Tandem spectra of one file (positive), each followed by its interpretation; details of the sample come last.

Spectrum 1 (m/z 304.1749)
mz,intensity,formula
71.0859,6,C5H11+
74.0603,9,
85.1011,6,C6H13+
104.1159,3,
113.0592,100,C6H9O2+
113.1066,11,
122.0808,71,
164.1432,5,C11H18N+
195.1855,4,
240.8860,3,
244.1044,3,
248.0454,9,
256.2640,4,
286.1846,3,
Annotation: Ion formula C14H26NO6+; adduct and structure open. RT 455 s.

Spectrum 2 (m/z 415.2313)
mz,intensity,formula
83.0850,8,C6H11+
97.1006,40,C7H13+
107.0850,11,C8H11+
125.0955,92,C8H13O+
135.0799,6,C9H11O+
143.1061,11,C8H15O2+
153.0904,10,C9H13O2+
171.1009,25,C9H15O3+
189.1114,100,C9H17O4+
227.1269,26,C12H19O4+
245.1367,3,
397.2206,5,C21H33O7+
415.2305,34,C21H35O8+ (precursor)
Annotation: Ion formula C21H35O8+; adduct and structure open. RT 414 s.

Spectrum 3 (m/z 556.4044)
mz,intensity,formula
53.9210,2,
59.0495,18,C3H7O+
97.0643,15,C6H9O+
115.0748,100,C6H11O2+
117.0904,26,C6H13O2+
154.0835,2,
175.1314,6,C9H19O3+
203.0244,2,
212.0371,2,
226.1402,2,
260.2144,2,
338.2289,2,
344.7702,2,
432.1142,3,
Annotation: C27H58NO10+; most likely C27H54O10 as [M+NH4]+. No structure assigned. RT 488 s.

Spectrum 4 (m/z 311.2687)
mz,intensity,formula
126.0905,2,
196.1691,44,C12H22NO+
213.1956,97,C12H25N2O+
275.1988,2,
293.2587,4,C18H33N2O+
311.2689,100,C18H35N2O2+ (precursor)
Annotation: Ion formula C18H35N2O2+; adduct and structure open. RT 443 s.

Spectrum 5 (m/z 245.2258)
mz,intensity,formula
109.1007,2,C8H13+
121.1007,2,C9H13+
123.1159,2,C9H15+
125.0960,2,
135.1164,2,C10H15+
149.1319,3,C11H17+
161.1315,3,C12H17+
163.1470,2,C12H19+
175.1470,5,C13H19+
189.1117,2,
189.1632,6,C14H21+
227.1414,2,
239.0488,2,
245.2255,100,C18H29+ (precursor)
Annotation: Ion formula C18H29+; adduct and structure open. RT 500 s.

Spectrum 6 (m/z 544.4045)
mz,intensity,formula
59.0469,18,
59.0499,58,C3H7O+
87.0438,6,C4H7O2+
99.0805,8,C6H11O+
101.0595,14,C5H9O2+
101.0960,6,C6H13O+
103.0748,100,C5H11O2+
115.0751,15,C6H11O2+
117.0905,58,C6H13O2+
143.1069,6,C8H15O2+
161.1167,39,C8H17O3+
175.1329,16,C9H19O3+
219.1578,13,C11H23O4+
256.8126,5,
Annotation: C26H58NO10+; most likely C26H54O10 as [M+NH4]+. No structure assigned. Class: Organooxygen compounds. RT 434 s.

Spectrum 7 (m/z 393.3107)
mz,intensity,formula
266.2469,20,C17H32NO+
357.2889,5,C23H37N2O+
375.2994,94,C23H39N2O2+
393.3095,100,C23H41N2O3+ (precursor)
Annotation: Ion formula C23H41N2O3+; adduct and structure open. RT 472 s.

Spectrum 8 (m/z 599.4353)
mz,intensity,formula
57.0339,6,C3H5O+
59.0488,100,C3H7O+
99.0800,6,C6H11O+
115.0743,9,C6H11O2+
117.0906,90,C6H13O2+
121.1002,3,
129.9498,3,
175.1319,16,C9H19O3+
233.1731,4,C12H25O4+
279.1195,5,
305.8167,3,
333.0015,4,
501.0398,3,
547.4764,3,
Annotation: [M+H]+ of PPG (10) (C30H62O11); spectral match. CC(O)COC(C)COC(C)COC(C)COC(C)COC(C)COC(C)COC(C)COC(C)COC(C)CO. Class: Organic oxygen compounds > Organooxygen compounds. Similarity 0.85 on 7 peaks. RT 503 s.

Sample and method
Source given for the study: environmental samples
Acquired on: LTQ Orbitrap Elite
Preparation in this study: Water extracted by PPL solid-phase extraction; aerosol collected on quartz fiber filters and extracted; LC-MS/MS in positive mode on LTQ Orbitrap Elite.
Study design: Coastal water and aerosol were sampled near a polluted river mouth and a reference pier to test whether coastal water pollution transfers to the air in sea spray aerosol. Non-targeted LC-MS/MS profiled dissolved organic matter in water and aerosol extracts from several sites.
Run details: method: LC-MS/MS positive mode, LTQ Orbitrap Elite; site: Border Field; latitude and longitude as deposited: 32.54 N, 117.12 W; material: aerosol; setting: coastal air
Title: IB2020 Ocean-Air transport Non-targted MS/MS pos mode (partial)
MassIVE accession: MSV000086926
